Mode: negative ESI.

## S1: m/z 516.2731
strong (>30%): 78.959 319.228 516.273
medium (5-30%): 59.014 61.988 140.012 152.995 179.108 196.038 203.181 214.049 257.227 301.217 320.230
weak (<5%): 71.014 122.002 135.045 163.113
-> Composition C25H43NO8P-; not identified further. Likely class: Glycerophospholipids. Confidence 0.98. Collision energy 27.5.

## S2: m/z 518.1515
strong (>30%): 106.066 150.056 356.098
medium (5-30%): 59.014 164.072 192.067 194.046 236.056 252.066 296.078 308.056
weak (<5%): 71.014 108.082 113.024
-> C21H28NO14-; most likely C21H29NO14 as [M-H]-. No structure assigned. Confidence 0.97. Collision energy 27.5.

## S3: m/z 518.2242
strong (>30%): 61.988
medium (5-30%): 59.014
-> Level 4: C23H36NO12-. Collision energy 27.5.

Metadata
Species named by the depositors: Adiantum capillus-veneris
Instrument: Q Exactive
Study: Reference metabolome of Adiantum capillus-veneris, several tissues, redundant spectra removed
